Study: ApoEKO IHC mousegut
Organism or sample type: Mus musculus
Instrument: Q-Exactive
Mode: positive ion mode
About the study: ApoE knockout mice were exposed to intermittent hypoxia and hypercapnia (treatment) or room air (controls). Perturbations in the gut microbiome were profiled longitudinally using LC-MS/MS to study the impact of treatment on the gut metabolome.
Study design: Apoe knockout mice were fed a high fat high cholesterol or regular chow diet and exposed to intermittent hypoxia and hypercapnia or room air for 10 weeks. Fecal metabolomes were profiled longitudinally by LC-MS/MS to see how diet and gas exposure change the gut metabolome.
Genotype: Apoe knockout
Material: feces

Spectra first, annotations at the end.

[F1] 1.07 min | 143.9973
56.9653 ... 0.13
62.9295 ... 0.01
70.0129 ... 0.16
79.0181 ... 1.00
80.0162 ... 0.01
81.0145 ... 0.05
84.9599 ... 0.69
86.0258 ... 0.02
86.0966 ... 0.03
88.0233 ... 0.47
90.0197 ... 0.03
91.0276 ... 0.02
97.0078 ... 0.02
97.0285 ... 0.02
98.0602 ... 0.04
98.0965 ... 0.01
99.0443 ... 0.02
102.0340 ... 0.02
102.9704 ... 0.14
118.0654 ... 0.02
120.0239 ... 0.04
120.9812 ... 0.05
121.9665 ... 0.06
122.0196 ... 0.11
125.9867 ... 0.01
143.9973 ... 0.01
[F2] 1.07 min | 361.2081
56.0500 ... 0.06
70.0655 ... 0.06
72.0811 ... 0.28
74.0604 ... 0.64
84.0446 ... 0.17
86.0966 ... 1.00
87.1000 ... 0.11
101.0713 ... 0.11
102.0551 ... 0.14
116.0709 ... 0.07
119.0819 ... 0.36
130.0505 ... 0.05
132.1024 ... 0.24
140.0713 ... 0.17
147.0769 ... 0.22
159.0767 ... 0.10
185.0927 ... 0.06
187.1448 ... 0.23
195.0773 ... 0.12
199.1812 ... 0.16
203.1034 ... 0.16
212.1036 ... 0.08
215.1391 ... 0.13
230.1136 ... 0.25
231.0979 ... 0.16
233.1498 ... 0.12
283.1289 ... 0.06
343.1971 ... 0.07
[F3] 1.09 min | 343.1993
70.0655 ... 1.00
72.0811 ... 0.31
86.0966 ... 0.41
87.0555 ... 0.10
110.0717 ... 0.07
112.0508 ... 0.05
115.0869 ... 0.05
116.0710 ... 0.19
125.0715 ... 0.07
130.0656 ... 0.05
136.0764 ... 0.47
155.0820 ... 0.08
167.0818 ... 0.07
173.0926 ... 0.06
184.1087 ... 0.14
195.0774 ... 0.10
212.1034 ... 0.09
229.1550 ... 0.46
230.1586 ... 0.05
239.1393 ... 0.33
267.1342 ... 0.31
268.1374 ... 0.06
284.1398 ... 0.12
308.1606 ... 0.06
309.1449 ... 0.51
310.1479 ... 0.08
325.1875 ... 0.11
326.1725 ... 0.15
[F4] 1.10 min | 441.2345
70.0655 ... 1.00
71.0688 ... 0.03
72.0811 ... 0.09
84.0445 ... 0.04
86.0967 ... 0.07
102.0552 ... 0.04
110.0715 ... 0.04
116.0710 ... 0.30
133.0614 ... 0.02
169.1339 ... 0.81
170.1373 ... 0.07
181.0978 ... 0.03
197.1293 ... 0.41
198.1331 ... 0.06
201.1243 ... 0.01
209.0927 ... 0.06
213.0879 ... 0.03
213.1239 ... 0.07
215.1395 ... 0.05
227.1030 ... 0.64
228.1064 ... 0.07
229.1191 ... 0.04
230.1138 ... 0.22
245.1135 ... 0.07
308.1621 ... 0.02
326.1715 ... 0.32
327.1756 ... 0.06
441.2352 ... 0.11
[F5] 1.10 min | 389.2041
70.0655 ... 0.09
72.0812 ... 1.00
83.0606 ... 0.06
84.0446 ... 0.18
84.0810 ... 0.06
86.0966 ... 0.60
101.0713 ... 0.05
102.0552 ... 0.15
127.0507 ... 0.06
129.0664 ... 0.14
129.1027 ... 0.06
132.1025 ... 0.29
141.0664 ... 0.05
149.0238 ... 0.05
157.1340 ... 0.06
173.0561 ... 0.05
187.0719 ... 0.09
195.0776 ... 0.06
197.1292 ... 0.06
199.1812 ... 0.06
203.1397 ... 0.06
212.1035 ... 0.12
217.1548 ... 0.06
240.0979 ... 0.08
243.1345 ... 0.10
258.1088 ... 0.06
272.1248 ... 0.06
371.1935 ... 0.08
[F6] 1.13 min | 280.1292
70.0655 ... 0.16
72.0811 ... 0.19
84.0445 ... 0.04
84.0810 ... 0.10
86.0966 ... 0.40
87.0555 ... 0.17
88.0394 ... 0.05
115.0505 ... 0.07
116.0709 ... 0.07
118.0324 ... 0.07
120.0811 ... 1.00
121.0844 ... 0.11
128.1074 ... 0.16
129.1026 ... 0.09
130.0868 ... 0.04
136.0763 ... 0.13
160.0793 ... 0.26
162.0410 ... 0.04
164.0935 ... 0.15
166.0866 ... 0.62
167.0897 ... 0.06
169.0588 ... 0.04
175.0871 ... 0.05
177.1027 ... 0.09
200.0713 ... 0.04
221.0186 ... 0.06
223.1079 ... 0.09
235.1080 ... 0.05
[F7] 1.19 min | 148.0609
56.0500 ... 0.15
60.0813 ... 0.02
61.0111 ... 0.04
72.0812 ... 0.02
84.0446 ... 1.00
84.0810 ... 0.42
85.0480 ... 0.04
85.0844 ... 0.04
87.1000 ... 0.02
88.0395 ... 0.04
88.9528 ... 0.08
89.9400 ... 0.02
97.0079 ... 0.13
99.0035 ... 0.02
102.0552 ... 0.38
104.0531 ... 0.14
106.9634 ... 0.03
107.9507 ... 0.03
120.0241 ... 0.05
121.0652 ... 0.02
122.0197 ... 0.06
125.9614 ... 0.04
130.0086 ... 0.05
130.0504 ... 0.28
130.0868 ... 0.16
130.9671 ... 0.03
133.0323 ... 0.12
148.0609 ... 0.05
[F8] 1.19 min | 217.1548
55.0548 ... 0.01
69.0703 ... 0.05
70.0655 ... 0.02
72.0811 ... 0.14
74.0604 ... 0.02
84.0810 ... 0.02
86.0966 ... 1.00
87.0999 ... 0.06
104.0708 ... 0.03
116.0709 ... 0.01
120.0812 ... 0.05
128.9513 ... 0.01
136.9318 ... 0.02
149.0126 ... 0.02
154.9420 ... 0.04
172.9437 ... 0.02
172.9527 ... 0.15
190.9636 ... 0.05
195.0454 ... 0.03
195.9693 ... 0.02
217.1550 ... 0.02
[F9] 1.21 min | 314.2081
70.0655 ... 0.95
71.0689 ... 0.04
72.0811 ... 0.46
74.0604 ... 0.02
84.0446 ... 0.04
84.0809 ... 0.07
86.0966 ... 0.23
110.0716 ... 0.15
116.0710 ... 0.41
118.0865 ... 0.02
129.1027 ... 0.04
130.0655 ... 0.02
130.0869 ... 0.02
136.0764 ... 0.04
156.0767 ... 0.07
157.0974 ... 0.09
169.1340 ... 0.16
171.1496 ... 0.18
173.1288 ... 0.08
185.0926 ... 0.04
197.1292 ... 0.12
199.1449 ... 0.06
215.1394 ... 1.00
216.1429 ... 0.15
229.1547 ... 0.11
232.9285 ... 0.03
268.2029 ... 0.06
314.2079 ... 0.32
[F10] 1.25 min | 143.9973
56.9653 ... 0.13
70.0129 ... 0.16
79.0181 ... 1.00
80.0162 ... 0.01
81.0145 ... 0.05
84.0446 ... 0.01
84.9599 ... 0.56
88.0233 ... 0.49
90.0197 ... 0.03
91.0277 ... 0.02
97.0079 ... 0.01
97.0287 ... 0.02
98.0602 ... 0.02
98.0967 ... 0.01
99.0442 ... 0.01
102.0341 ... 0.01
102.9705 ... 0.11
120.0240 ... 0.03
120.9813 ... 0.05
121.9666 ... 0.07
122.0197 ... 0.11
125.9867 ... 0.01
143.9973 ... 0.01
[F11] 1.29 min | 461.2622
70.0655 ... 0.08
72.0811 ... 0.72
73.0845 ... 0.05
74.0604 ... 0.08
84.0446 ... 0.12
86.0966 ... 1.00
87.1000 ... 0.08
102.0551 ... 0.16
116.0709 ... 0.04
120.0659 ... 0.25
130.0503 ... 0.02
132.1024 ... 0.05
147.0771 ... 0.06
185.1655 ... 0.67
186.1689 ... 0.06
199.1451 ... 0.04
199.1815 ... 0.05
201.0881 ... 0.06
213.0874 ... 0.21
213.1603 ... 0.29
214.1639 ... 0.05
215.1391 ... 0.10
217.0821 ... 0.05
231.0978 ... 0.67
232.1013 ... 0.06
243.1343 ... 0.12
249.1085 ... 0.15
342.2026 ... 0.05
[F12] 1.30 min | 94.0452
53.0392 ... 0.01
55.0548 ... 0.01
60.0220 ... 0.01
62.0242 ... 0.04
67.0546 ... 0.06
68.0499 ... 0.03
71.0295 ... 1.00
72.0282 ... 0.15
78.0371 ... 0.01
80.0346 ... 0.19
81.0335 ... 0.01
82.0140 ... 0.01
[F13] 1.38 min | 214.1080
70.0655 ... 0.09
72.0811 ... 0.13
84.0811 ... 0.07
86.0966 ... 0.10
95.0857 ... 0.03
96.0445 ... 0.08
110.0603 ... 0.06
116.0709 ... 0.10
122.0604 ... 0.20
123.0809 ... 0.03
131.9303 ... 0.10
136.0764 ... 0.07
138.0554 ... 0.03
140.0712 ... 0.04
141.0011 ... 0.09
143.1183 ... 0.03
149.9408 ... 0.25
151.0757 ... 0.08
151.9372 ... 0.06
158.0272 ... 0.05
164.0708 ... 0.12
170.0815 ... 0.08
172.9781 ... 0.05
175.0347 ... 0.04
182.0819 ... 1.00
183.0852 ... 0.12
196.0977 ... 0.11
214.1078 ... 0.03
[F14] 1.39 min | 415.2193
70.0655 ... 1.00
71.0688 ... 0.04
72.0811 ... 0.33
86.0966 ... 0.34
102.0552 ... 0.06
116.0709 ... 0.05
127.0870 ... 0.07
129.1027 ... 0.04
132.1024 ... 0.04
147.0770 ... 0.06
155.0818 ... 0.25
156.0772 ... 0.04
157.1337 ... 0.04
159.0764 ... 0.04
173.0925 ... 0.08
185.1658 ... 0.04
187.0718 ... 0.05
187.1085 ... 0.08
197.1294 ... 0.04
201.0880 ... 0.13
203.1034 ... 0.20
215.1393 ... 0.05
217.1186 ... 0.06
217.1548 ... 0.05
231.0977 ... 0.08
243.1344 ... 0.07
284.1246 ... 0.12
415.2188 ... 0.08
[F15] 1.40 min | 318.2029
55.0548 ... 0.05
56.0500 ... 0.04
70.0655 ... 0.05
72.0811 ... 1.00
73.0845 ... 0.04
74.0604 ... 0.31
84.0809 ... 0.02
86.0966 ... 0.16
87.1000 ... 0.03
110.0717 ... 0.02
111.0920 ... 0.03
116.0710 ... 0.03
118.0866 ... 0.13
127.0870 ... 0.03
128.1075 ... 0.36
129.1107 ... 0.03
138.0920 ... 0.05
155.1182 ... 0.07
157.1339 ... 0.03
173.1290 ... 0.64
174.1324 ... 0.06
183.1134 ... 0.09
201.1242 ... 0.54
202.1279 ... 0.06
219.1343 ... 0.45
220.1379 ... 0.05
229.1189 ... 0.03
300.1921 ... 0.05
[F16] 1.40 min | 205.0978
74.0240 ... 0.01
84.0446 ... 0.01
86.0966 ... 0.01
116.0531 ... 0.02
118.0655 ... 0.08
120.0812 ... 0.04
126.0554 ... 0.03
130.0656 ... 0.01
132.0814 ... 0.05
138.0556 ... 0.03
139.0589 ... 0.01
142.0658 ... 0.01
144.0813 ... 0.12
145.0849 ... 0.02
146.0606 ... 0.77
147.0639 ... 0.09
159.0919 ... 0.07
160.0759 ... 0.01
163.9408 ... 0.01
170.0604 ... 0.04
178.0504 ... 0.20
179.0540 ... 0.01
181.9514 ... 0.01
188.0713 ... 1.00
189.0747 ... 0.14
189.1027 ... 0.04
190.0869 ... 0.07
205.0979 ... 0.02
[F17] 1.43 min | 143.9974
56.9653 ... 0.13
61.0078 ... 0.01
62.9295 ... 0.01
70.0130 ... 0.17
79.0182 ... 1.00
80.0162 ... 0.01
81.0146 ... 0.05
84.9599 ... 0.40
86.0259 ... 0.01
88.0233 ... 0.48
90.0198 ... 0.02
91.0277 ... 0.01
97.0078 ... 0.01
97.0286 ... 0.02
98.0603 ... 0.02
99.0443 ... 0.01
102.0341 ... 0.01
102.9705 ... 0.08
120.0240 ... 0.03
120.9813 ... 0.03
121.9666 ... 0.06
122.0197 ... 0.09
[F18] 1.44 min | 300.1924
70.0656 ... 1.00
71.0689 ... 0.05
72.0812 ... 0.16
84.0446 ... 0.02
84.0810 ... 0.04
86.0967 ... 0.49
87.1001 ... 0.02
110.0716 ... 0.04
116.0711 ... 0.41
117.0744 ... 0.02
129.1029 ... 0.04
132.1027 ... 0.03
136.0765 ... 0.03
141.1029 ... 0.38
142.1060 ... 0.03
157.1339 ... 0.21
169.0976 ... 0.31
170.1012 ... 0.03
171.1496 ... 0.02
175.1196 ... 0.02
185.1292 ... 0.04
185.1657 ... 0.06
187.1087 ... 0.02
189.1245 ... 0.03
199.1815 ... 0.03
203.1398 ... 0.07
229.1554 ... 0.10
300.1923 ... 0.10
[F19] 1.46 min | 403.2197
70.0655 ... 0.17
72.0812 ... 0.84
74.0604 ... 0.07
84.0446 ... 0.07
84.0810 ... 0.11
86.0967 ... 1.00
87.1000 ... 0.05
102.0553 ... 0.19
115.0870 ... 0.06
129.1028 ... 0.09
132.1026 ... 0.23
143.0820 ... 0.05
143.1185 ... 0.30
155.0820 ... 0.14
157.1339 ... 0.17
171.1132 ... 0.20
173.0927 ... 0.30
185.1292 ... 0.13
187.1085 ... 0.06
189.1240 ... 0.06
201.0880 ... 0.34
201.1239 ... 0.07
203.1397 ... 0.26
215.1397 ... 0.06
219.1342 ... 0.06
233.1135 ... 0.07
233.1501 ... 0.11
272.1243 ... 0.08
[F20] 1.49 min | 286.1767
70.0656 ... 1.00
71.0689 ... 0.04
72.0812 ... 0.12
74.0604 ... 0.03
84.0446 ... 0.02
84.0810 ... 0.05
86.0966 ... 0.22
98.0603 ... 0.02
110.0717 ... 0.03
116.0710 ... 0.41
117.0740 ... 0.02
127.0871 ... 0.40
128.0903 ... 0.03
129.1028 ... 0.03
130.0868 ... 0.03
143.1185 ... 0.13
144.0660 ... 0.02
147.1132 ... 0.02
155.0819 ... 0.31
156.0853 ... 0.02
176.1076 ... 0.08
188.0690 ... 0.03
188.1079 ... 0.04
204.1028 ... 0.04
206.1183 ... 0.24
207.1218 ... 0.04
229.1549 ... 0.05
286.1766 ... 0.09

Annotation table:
F1 (143.9973): Unassigned.
F2 (361.2081): Ion C15H29N4O6+, likely [M+H]+ of C15H28N4O6; structure open.
Peak assignments: 343.1971 = C15H27N4O5+ (loss of H2O); 283.1289 = C13H19N2O5+ (loss of C2H10N2O); 233.1498 = C10H21N2O4+; 231.0979 = C9H15N2O5+; 230.1136 = C9H16N3O4+; 215.1391 = C10H19N2O3+; 212.1036 = C9H14N3O3+; 203.1034 = C8H15N2O4+; 199.1812 = C11H23N2O+; 195.0773 = C9H11N2O3+; 187.1448 = C9H19N2O2+; 185.0927 = C8H13N2O3+; 159.0767 = C6H11N2O3+; 147.0769 = C5H11N2O3+; 140.0713 = C7H10NO2+; 132.1024 = C6H14NO2+; 130.0505 = C5H8NO3+; 119.0819 = C4H11N2O2+; 116.0709 = C5H10NO2+; 102.0551 = C4H8NO2+; 101.0713 = C4H9N2O+; 86.0966 = C5H12N+; 84.0446 = C4H6NO+; 74.0604 = C3H8NO+; 72.0811 = C4H10N+; 70.0655 = C4H8N+; 56.0500 = C3H6N+
F3 (343.1993): Ion C15H27N4O5+, likely [M+H]+ of C15H26N4O5; structure open.
Peak assignments: 326.1725 = C15H24N3O5+ (loss of NH3); 325.1875 = C15H25N4O4+ (loss of H2O); 308.1606 = C15H22N3O4+ (loss of H2O + NH3); 267.1342 = C13H19N2O4+ (loss of C2H8N2O); 239.1393 = C12H19N2O3+; 229.1550 = C11H21N2O3+; 212.1034 = C9H14N3O3+; 195.0774 = C9H11N2O3+; 184.1087 = C8H14N3O2+; 173.0926 = C7H13N2O3+; 167.0818 = C8H11N2O2+; 155.0820 = C7H11N2O2+; 136.0764 = C8H10NO+; 130.0656 = C9H8N+; 125.0715 = C6H9N2O+; 116.0710 = C5H10NO2+; 115.0869 = C5H11N2O+; 112.0508 = C4H6N3O+; 110.0717 = C5H8N3+; 87.0555 = C3H7N2O+; 86.0966 = C5H12N+; 72.0811 = C4H10N+; 70.0655 = C4H8N+
F4 (441.2345): Ion C20H33N4O7+, likely [M+H]+ of C20H32N4O7; structure open.
Chance of each structure for C20H32N4O7 [M+H]+: CC(C)C(NC(=O)C1CCCN1)C(=O)NC(CCC(=O)O)C(=O)N1CCCC1C(=O)O (in silico): 0.22; something else: 0.78
Peak assignments: 441.2352 = C20H33N4O7+ precursor; 326.1715 = C15H24N3O5+; 245.1135 = C10H17N2O5+; 230.1138 = C9H16N3O4+; 229.1191 = C10H17N2O4+; 227.1030 = C10H15N2O4+; 215.1395 = C10H19N2O3+; 213.1239 = C10H17N2O3+; 209.0927 = C10H13N2O3+; 197.1293 = C10H17N2O2+; 169.1339 = C9H17N2O+; 116.0710 = C5H10NO2+; 86.0967 = C5H12N+; 84.0445 = C4H6NO+; 72.0811 = C4H10N+; 70.0655 = C4H8N+
F5 (389.2041): Ion C16H29N4O7+, likely [M+H]+ of C16H28N4O7; structure open.
Peak assignments: 371.1935 = C16H27N4O6+ (loss of H2O); 272.1248 = C11H18N3O5+; 258.1088 = C10H16N3O5+; 243.1345 = C11H19N2O4+; 240.0979 = C10H14N3O4+; 217.1548 = C10H21N2O3+; 212.1035 = C9H14N3O3+; 203.1397 = C9H19N2O3+; 199.1812 = C11H23N2O+; 197.1292 = C10H17N2O2+; 195.0776 = C9H11N2O3+; 187.0719 = C7H11N2O4+; 173.0561 = C6H9N2O4+; 157.1340 = C8H17N2O+; 149.0238 = C8H5O3+; 141.0664 = C6H9N2O2+; 132.1025 = C6H14NO2+; 129.1027 = C6H13N2O+; 129.0664 = C5H9N2O2+; 127.0507 = C5H7N2O2+; 102.0552 = C4H8NO2+; 101.0713 = C4H9N2O+; 86.0966 = C5H12N+; 84.0810 = C5H10N+; 84.0446 = C4H6NO+; 83.0606 = C4H7N2+; 72.0812 = C4H10N+; 70.0655 = C4H8N+
F6 (280.1292): Ion C13H18N3O4+, likely [M+H]+ of C13H17N3O4; structure open. Likely class: Carboxylic acids and derivatives.
Chance of each structure for C13H17N3O4 [M+H]+: Gly-Gly-Phe, NCC(=O)NCC(=O)NC(Cc1ccccc1)C(=O)O: 0.24; something else: 0.76
Peak assignments: 235.1080 = C12H15N2O3+ (loss of CH3NO); 223.1079 = C11H15N2O3+ (loss of C2H3NO); 177.1027 = C10H13N2O+; 175.0871 = C10H11N2O+; 166.0866 = C9H12NO2+; 136.0763 = C8H10NO+; 130.0868 = C6H12NO2+; 129.1026 = C6H13N2O+; 128.1074 = C7H14NO+; 120.0811 = C8H10N+; 116.0709 = C5H10NO2+; 115.0505 = C4H7N2O2+; 88.0394 = C3H6NO2+; 87.0555 = C3H7N2O+; 86.0966 = C5H12N+; 84.0810 = C5H10N+; 84.0445 = C4H6NO+; 72.0811 = C4H10N+; 70.0655 = C4H8N+
F7 (148.0609): Best structure, with high confidence: glutamic acid, NC(CCC(=O)O)C(=O)O (C5H9NO4, [M+H]+).
Chance of each structure for C5H9NO4 [M+H]+: glutamic acid, NC(CCC(=O)O)C(=O)O: 0.94; something else: 0.06
Peak assignments: 148.0609 = C5H10NO4+ precursor; 130.0504 = C5H8NO3+ (loss of H2O); 102.0552 = C4H8NO2+ (loss of CH2O2); 84.0446 = C4H6NO+ (loss of CH2O2 + H2O); 56.0500 = C3H6N+ (loss of C2H4O4)
F8 (217.1548): Ion C10H21N2O3+, likely [M+H]+ of C10H20N2O3; structure open.
Peak assignments: 217.1550 = C10H21N2O3+ precursor; 120.0812 = C8H10N+ (loss of C2H11NO3); 86.0966 = C5H12N+; 72.0811 = C4H10N+; 69.0703 = C5H9+
F9 (314.2081): Ion C15H28N3O4+, likely [M+H]+ of C15H27N3O4; structure open.
Peak assignments: 314.2079 = C15H28N3O4+ precursor; 268.2029 = C14H26N3O2+ (loss of CH2O2); 229.1547 = C11H21N2O3+ (loss of C4H7NO); 215.1394 = C10H19N2O3+ (loss of C5H9NO); 199.1449 = C10H19N2O2+; 197.1292 = C10H17N2O2+; 185.0926 = C8H13N2O3+; 173.1288 = C8H17N2O2+; 171.1496 = C9H19N2O+; 169.1340 = C9H17N2O+; 157.0974 = C7H13N2O2+; 156.0767 = C6H10N3O2+; 136.0764 = C8H10NO+; 129.1027 = C6H13N2O+; 116.0710 = C5H10NO2+; 110.0716 = C5H8N3+; 86.0966 = C5H12N+; 84.0809 = C5H10N+; 84.0446 = C4H6NO+; 72.0811 = C4H10N+; 70.0655 = C4H8N+
F10 (143.9973): Unknown.
F11 (461.2622): Ion C20H37N4O8+, likely [M+H]+ of C20H36N4O8; structure open.
Peak assignments: 342.2026 = C16H28N3O5+; 249.1085 = C9H17N2O6+; 243.1343 = C11H19N2O4+; 231.0978 = C9H15N2O5+; 217.0821 = C8H13N2O5+; 215.1391 = C10H19N2O3+; 213.1603 = C11H21N2O2+; 213.0874 = C9H13N2O4+; 201.0881 = C8H13N2O4+; 199.1815 = C11H23N2O+; 199.1451 = C10H19N2O2+; 185.1655 = C10H21N2O+; 147.0771 = C5H11N2O3+; 132.1024 = C6H14NO2+; 120.0659 = C4H10NO3+; 116.0709 = C5H10NO2+; 102.0551 = C4H8NO2+; 86.0966 = C5H12N+; 84.0446 = C4H6NO+; 74.0604 = C3H8NO+; 72.0811 = C4H10N+; 70.0655 = C4H8N+
F12 (94.0452): Not annotated.
F13 (214.1080): Ion C10H16NO4+, likely [M+H]+ of C10H15NO4; structure open.
Peak assignments: 214.1078 = C10H16NO4+ precursor; 196.0977 = C10H14NO3+ (loss of H2O); 182.0819 = C9H12NO3+ (loss of CH4O); 170.0815 = C8H12NO3+ (loss of C2H4O); 164.0708 = C9H10NO2+ (loss of CH6O2); 151.0757 = C9H11O2+ (loss of CH5NO2); 140.0712 = C7H10NO2+ (loss of C3H6O2); 136.0764 = C8H10NO+ (loss of C2H6O3); 122.0604 = C7H8NO+ (loss of C3H8O3); 116.0709 = C5H10NO2+ (loss of C5H6O2); 110.0603 = C6H8NO+; 96.0445 = C5H6NO+; 86.0966 = C5H12N+; 84.0811 = C5H10N+; 72.0811 = C4H10N+; 70.0655 = C4H8N+
F14 (415.2193): Ion C18H31N4O7+, likely [M+H]+ of C18H30N4O7; structure open.
Chance of each structure for C18H30N4O7 [M+H]+: CCC(C)C(NC(=O)C(CCC(=O)O)NC(=O)CNC(=O)C1CCCN1)C(=O)O (in silico): 0.10; CC(C)CC(NC(=O)C(CCC(=O)O)NC(=O)CNC(=O)C1CCCN1)C(=O)O (in silico): 0.09; something else: 0.81
Peak assignments: 415.2188 = C18H31N4O7+ precursor; 284.1246 = C12H18N3O5+; 243.1344 = C11H19N2O4+; 231.0977 = C9H15N2O5+; 217.1548 = C10H21N2O3+; 217.1186 = C9H17N2O4+; 215.1393 = C10H19N2O3+; 203.1034 = C8H15N2O4+; 201.0880 = C8H13N2O4+; 197.1294 = C10H17N2O2+; 187.1085 = C8H15N2O3+; 187.0718 = C7H11N2O4+; 173.0925 = C7H13N2O3+; 159.0764 = C6H11N2O3+; 157.1337 = C8H17N2O+; 156.0772 = C6H10N3O2+; 155.0818 = C7H11N2O2+; 147.0770 = C5H11N2O3+; 129.1027 = C6H13N2O+; 127.0870 = C6H11N2O+; 116.0709 = C5H10NO2+; 102.0552 = C4H8NO2+; 86.0966 = C5H12N+; 72.0811 = C4H10N+; 70.0655 = C4H8N+
F15 (318.2029): Ion C14H28N3O5+, likely [M+H]+ of C14H27N3O5; structure open.
Chance of each structure for C14H27N3O5 [M+H]+: Val-Thr-Val, CC(C)C(N)C(=O)NC(C(=O)NC(C(=O)O)C(C)C)C(C)O: 0.49; something else: 0.51
Peak assignments: 300.1921 = C14H26N3O4+ (loss of H2O); 219.1343 = C9H19N2O4+ (loss of C5H9NO); 201.1242 = C9H17N2O3+; 183.1134 = C9H15N2O2+; 173.1290 = C8H17N2O2+; 155.1182 = C8H15N2O+; 138.0920 = C8H12NO+; 128.1075 = C7H14NO+; 118.0866 = C5H12NO2+; 86.0966 = C5H12N+; 74.0604 = C3H8NO+; 72.0811 = C4H10N+; 70.0655 = C4H8N+; 55.0548 = C4H7+
F16 (205.0978): C11H12N2O2, [M+H]+: Tryptophan or an isomer (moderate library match). [nH]1cc(CC(N)C(=O)O)c2ccccc12 Alternative with the same formula: O=C(O)CNCc1c[nH]c2ccccc12.
Peak assignments: 205.0979 = C11H13N2O2+ precursor; 188.0713 = C11H10NO2+ (loss of NH3); 170.0604 = C11H8NO+ (loss of H2O + NH3); 160.0759 = C10H10NO+ (loss of CH3NO); 159.0919 = C10H11N2+ (loss of CH2O2); 146.0606 = C9H8NO+ (loss of C2H5NO); 144.0813 = C10H10N+ (loss of CH3NO2); 142.0658 = C10H8N+ (loss of CH5NO2); 132.0814 = C9H10N+ (loss of C2H3NO2); 130.0656 = C9H8N+ (loss of C2H5NO2); 118.0655 = C8H8N+ (loss of C3H5NO2); 74.0240 = C2H4NO2+
F17 (143.9974): No annotation.
F18 (300.1924): Ion C14H26N3O4+, likely [M+H]+ of C14H25N3O4; structure open. Likely class: Carboxylic acids and derivatives.
Chance of each structure for C14H25N3O4 [M+H]+: Ala-Ile-Pro, CCC(C)C(NC(=O)C(C)N)C(=O)N1CCCC1C(=O)O: 0.18; Ile-Ala-Pro, CCC(C)C(N)C(=O)NC(C)C(=O)N1CCCC1C(=O)O: 0.07; Leu-Ala-Pro, CC(C)CC(N)C(=O)NC(C)C(=O)N1CCCC1C(=O)O: 0.06; something else: 0.69
Peak assignments: 300.1923 = C14H26N3O4+ precursor; 229.1554 = C11H21N2O3+ (loss of C3H5NO); 203.1398 = C9H19N2O3+ (loss of C5H7NO); 185.1657 = C10H21N2O+; 169.0976 = C8H13N2O2+; 157.1339 = C8H17N2O+; 141.1029 = C7H13N2O+; 129.1029 = C6H13N2O+; 116.0711 = C5H10NO2+; 110.0716 = C5H8N3+; 86.0967 = C5H12N+; 84.0810 = C5H10N+; 72.0812 = C4H10N+; 70.0656 = C4H8N+
F19 (403.2197): Ion C17H31N4O7+, likely [M+H]+ of C17H30N4O7; structure open.
Peak assignments: 272.1243 = C11H18N3O5+; 233.1501 = C10H21N2O4+; 233.1135 = C9H17N2O5+; 219.1342 = C9H19N2O4+; 215.1397 = C10H19N2O3+; 203.1397 = C9H19N2O3+; 201.1239 = C9H17N2O3+; 201.0880 = C8H13N2O4+; 189.1240 = C8H17N2O3+; 187.1085 = C8H15N2O3+; 185.1292 = C9H17N2O2+; 173.0927 = C7H13N2O3+; 171.1132 = C8H15N2O2+; 157.1339 = C8H17N2O+; 155.0820 = C7H11N2O2+; 143.1185 = C7H15N2O+; 143.0820 = C6H11N2O2+; 132.1026 = C6H14NO2+; 129.1028 = C6H13N2O+; 115.0870 = C5H11N2O+; 102.0553 = C4H8NO2+; 86.0967 = C5H12N+; 84.0810 = C5H10N+; 84.0446 = C4H6NO+; 74.0604 = C3H8NO+; 72.0812 = C4H10N+; 70.0655 = C4H8N+
F20 (286.1767): Ion C13H24N3O4+, likely [M+H]+ of C13H23N3O4; structure open.
Chance of each structure for C13H23N3O4 [M+H]+: Gly-Pro-Ile, CCC(C)C(NC(=O)C1CCCN1C(=O)CN)C(=O)O: 0.15; Gly-Pro-Leu, CC(C)CC(NC(=O)C1CCCN1C(=O)CN)C(=O)O: 0.10; something else: 0.75
Peak assignments: 286.1766 = C13H24N3O4+ precursor; 229.1549 = C11H21N2O3+ (loss of C2H3NO); 206.1183 = C12H16NO2+ (loss of CH8N2O2); 188.1079 = C12H14NO+ (loss of CH10N2O3); 176.1076 = C11H14NO+; 155.0819 = C7H11N2O2+; 143.1185 = C7H15N2O+; 127.0871 = C6H11N2O+; 116.0710 = C5H10NO2+; 86.0966 = C5H12N+; 84.0810 = C5H10N+; 72.0812 = C4H10N+; 70.0656 = C4H8N+
